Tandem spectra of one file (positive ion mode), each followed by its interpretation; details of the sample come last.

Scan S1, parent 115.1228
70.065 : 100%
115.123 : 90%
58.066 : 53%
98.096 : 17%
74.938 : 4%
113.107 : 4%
Composition C6H15N2+; not identified further. (p = 1.00). Retention 0.2 min.

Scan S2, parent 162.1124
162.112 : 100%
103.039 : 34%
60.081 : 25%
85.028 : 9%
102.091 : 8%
Composition C7H16NO3+; not identified further. (p = 1.00). Retention 0.3 min.

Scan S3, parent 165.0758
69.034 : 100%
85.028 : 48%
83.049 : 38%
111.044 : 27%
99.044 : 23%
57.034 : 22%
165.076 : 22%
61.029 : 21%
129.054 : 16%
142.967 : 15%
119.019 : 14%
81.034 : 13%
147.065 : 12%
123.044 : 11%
Composition C6H13O5+; not identified further. Class: Organooxygen compounds. (p = 1.00). Retention 0.3 min.
Chance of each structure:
Mannitol, OCC(O)C(O)C(O)C(O)CO as [M+H-H2O]+ (30%)
1,5-anhydro-glucitol, OCC1OCC(O)C(O)C1O as [M+H]+ (8%)
2-(hydroxymethyl)pentane-1,2,3,4,5-pentol, OCC(O)C(O)C(O)(CO)CO as [M+H-H2O]+ (4%)
OCC(O)C(O)C(O)CC(O)O as [M+H-H2O]+ (in silico) (3%)
none of these (55%)

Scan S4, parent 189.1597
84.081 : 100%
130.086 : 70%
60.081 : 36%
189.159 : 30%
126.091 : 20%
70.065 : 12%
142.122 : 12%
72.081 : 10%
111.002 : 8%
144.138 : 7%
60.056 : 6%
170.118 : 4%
Composition C9H21N2O2+; not identified further. Class: Carboxylic acids and derivatives. (p = 1.00). Retention 0.3 min.

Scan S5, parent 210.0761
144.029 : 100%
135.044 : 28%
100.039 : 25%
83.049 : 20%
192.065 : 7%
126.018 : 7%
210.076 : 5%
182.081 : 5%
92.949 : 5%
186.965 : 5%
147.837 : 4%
Composition C10H12NO4+; not identified further. (p = 0.97). Retention 0.6 min.

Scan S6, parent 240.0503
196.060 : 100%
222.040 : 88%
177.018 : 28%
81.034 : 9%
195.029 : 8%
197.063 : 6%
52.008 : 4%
Composition C10H10NO6+; not identified further. (p = 0.95). Retention 1.3 min.

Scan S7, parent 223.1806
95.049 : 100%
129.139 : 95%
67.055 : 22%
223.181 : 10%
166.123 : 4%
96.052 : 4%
Likely formula C13H22N2O ([M+H]+, ion C13H23N2O+). (p = 0.98). Retention 1.6 min.
Chance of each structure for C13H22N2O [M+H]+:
Nigragillin, CC=CC=CC(=O)N1CC(C)N(C)CC1C (28%)
1-(2,4,6-trimethylpiperazin-1-yl)hexa-2,4-dien-1-one, CC=CC=CC(=O)N1C(C)CN(C)CC1C (10%)
none of these (62%)

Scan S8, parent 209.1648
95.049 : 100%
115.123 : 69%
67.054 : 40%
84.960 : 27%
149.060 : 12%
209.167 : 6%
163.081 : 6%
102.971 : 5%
Likely formula C12H20N2O ([M+H]+, ion C12H21N2O+). (p = 0.97). Retention 1.7 min.
Chance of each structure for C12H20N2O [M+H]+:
1-(2,6-dimethylpiperazin-1-yl)hexa-2,4-dien-1-one, CC=CC=CC(=O)N1C(C)CNCC1C (14%)
1-[(2R,5S)-2,5-dimethylpiperazin-1-yl]hexa-2,4-dien-1-one, CC=CC=CC(=O)N1CC(C)NCC1C (11%)
1-(3,5-dimethylpiperazin-1-yl)hexa-2,4-dien-1-one, CC=CC=CC(=O)N1CC(C)NC(C)C1 (4%)
none of these (71%)

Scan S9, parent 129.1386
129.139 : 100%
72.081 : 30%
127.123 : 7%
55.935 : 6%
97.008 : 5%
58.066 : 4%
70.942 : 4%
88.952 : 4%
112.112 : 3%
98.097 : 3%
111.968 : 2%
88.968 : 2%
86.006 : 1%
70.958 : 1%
Likely formula C7H16N2 ([M+H]+, ion C7H17N2+). (p = 0.96). Retention 1.7 min.

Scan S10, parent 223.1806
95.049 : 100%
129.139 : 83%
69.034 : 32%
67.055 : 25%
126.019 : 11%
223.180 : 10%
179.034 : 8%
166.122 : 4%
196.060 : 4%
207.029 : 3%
Likely formula C13H22N2O ([M+H]+, ion C13H23N2O+). (p = 0.94). Retention 2.2 min.
Chance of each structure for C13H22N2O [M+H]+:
Nigragillin, CC=CC=CC(=O)N1CC(C)N(C)CC1C (28%)
1-(2,4,6-trimethylpiperazin-1-yl)hexa-2,4-dien-1-one, CC=CC=CC(=O)N1C(C)CN(C)CC1C (10%)
none of these (62%)

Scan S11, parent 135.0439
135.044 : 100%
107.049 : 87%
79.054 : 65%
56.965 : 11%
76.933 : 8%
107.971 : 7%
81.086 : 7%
Composition C8H7O2+; not identified further. May be an in-source fragment. (p = 1.00). Retention 2.2 min.

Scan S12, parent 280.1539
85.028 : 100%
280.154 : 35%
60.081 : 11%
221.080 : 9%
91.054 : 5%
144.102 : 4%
C15H22NO4, seen as [M]+. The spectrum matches Phenylacetyl-carnitine, c1ccccc1CC(=O)OC(CC(=O)O)C[N+](C)(C)C (MSI level 2). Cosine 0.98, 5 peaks. Retention 2.2 min.

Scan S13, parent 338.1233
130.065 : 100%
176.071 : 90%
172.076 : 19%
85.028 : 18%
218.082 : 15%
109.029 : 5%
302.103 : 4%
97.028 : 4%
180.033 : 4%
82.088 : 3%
Composition C16H20NO7+; not identified further. (p = 1.00). Retention 2.4 min.

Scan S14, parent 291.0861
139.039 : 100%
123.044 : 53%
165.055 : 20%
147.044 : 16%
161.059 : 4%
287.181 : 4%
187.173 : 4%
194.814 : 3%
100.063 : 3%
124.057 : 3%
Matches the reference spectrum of epicatechin. Formula C15H14O6, ion [M+H]+, structure Oc1cc(O)c2c(c1)OC(c1ccc(O)c(O)c1)C(O)C2. (Phenylpropanoids and polyketides > Flavonoids). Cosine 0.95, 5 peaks. Retention 2.4 min.

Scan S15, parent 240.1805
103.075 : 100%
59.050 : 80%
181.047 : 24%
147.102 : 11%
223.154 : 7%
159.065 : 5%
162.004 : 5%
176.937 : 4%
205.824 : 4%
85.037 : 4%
[M+NH4]+ of C10H22O5: Tetraglyme, COCCOCCOCCOCCOC. Class: Organooxygen compounds. (p = 0.96). Retention 2.4 min.
Chance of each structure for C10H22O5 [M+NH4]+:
Tetraglyme, COCCOCCOCCOCCOC (96%)
none of these (4%)

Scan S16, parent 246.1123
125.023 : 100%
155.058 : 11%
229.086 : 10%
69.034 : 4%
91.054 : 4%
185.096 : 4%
Composition C14H16NO3+; not identified further. Class: Kavalactones. (p = 1.00). Retention 2.7 min.

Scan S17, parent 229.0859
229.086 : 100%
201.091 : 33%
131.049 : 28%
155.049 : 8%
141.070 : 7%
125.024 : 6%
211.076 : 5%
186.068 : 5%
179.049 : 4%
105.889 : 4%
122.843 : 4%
Formula C14H12O3, ion [M+H]+. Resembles Desmethoxyyangonin (COc1cc(C=Cc2ccccc2)oc(=O)c1) but not peak for peak; possibly an isomer. Compound class: Kavalactones. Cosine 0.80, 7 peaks. Retention 2.7 min.

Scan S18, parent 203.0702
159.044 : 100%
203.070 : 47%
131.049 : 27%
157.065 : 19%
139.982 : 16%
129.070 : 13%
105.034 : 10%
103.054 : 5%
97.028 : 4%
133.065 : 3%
Composition C12H11O3+; not identified further. (p = 1.00). Retention 2.8 min.

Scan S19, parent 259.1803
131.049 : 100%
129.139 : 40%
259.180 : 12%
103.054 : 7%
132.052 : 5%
Likely formula C16H22N2O ([M+H]+, ion C16H23N2O+). Class: Cinnamic acids and derivatives. (p = 0.99). Retention 2.8 min.
Chance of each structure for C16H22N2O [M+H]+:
CC1CN(C(=O)C=Cc2ccccc2)C(C)CN1C (35%)
none of these (65%)

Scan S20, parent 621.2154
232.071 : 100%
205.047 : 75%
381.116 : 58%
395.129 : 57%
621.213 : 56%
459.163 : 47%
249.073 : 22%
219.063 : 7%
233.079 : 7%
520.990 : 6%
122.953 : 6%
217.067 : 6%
Likely formula C28H38O14 ([M+Na]+, ion C28H38NaO14+). Class: Lignan glycosides. (p = 0.97). Retention 2.8 min.
Chance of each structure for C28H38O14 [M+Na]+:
COc1cc(C=CCO)cc(OC)c1OC(CO)C(O)c1cc(OC)c(OC2OC(CO)C(O)C(O)C2O)c(OC)c1 (44%)
COc1cc(C(O)C(COC2OC(CO)C(O)C(O)C2O)Oc2c(OC)cc(CC=CO)cc2OC)cc(OC)c1O (4%)
COc1cc(OC(CO)C(O)c2cc(OC)c(OC3OC(CO)C(O)C(O)C3O)c(OC)c2)c(OC)cc1C=CCO (4%)
none of these (48%)

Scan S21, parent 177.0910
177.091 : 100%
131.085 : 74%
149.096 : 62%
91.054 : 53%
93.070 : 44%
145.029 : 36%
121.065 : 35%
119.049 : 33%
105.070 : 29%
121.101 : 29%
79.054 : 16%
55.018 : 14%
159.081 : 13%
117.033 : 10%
Composition C11H13O2+; not identified further. (p = 1.00). Retention 2.8 min.

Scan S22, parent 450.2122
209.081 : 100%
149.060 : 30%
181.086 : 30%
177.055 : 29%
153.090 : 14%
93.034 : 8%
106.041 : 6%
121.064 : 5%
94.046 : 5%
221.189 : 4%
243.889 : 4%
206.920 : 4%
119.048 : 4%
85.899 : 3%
Likely formula C23H28O8 ([M+NH4]+, ion C23H32NO8+). (p = 0.96). Retention 2.8 min.

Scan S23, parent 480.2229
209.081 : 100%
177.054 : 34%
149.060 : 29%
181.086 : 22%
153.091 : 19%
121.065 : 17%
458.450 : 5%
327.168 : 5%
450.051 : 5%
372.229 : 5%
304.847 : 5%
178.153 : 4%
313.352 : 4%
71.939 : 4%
Likely formula C24H30O9 ([M+NH4]+, ion C24H34NO9+). (p = 0.94). Retention 2.9 min.

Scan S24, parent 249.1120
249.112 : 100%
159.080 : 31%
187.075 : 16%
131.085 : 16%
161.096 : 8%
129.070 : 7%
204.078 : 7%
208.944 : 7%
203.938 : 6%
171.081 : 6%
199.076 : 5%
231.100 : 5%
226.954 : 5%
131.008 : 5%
Composition C14H17O4+; not identified further. (p = 1.00). Retention 3.0 min.

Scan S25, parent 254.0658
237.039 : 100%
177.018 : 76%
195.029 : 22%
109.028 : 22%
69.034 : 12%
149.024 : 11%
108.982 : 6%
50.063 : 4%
Ion formula probably C11H12NO6+. (p = 0.72). Retention 3.0 min.

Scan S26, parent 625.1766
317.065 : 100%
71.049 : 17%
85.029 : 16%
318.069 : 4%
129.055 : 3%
[M+H]+, C28H32O16, O(CC1OC(Oc2c(-c3ccc(O)c(OC)c3)oc3cc(O)cc(O)c3c2=O)C(O)C(O)C1O)C1OC(C)C(O)C(O)C1O, isorhamnetin-3-O-rutinoside [level 2] Could also be Isorhamnetin 3-O-neohesperidoside (COc1cc(-c2oc3cc(O)cc(O)c3c(=O)c2OC2OC(CO)C(O)C(O)C2OC2OC(C)C(O)C(O)C2O)ccc1O). Class: Phenylpropanoids and polyketides / Flavonoids. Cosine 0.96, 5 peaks. Retention 3.2 min.

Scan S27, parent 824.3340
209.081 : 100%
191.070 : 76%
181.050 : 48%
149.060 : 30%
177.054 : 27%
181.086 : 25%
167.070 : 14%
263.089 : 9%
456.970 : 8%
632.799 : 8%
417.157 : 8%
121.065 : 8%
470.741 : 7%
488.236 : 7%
Likely formula C39H50O18 ([M+NH4]+, ion C39H54NO18+). Class: Lignan glycosides. (p = 0.95). Retention 3.5 min.
Chance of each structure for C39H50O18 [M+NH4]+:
COc1cc(C2OCC3C(c4cc(OC)c(OC(CO)C(O)c5cc(OC)c(OC6OC(CO)C(O)C(O)C6O)c(OC)c5)c(OC)c4)OCC23)cc(OC)c1O (9%)
COc1cc(C(O)C(CO)Oc2c(OC)cc(C3OCC4C(c5cc(OC)c(OC6OC(CO)C(O)C(O)C6O)c(OC)c5)OCC34)cc2OC)cc(OC)c1O (7%)
none of these (84%)

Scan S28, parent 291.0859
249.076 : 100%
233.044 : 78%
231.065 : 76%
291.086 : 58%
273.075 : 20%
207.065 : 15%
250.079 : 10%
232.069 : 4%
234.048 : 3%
C15H14O6, seen as [M+H]+. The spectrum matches Fonsecin, c1(OC)cc(O)cc2cc3c(c(O)c12)C(=O)CC(C)(O)O3 (MSI level 2). Compound class: Organoheterocyclic compounds / Naphthopyrans. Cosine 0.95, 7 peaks. Retention 3.6 min.

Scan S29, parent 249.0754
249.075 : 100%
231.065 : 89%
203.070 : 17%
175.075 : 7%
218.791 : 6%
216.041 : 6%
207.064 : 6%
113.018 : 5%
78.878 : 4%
Composition C13H13O5+; not identified further. (p = 1.00). Retention 3.6 min.

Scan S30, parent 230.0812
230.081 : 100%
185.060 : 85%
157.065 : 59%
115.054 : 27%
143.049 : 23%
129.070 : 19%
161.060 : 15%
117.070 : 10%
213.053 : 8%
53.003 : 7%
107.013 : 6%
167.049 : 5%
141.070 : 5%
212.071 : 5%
Composition C13H12NO3+; not identified further. (p = 0.96). Retention 3.7 min.

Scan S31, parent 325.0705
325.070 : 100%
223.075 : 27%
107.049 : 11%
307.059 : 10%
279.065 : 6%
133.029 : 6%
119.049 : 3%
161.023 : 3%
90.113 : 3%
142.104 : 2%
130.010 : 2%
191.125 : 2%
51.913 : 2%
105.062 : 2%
Composition C18H13O6+; not identified further. (p = 1.00). Retention 3.8 min.

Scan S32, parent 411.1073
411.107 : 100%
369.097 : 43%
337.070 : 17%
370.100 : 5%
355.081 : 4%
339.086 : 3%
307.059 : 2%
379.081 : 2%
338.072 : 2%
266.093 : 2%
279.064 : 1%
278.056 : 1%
Composition C22H19O8+; not identified further. Class: Coumarins and derivatives. (p = 0.99). Retention 3.9 min.

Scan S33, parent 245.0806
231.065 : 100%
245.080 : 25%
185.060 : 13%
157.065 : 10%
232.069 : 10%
Ion formula probably C14H13O4+. (p = 0.89). Retention 4.0 min.
Chance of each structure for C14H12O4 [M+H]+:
methyl (5Z)-5-benzylidene-2-methyl-4-oxofuran-3-carboxylate, COC(=O)C1=C(C)OC(=Cc2ccccc2)C1=O (17%)
methyl 2,5-dihydroxy-4-phenylbenzoate, COC(=O)c1cc(O)c(-c2ccccc2)cc1O (5%)
none of these (78%)

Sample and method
Source given for the study: C57BL/6N
Acquired on: Q Exactive
Study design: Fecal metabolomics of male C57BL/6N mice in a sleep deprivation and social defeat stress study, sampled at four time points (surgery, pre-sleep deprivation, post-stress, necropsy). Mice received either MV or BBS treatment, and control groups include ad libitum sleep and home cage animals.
Latitude and longitude as deposited: 42.06 N, 87.67 W
Extract: methanol-water (1:1)
Time: necropsy
Material: drinking water
Method: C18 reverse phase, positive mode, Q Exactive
Project: ONR Primary - Stool
MassIVE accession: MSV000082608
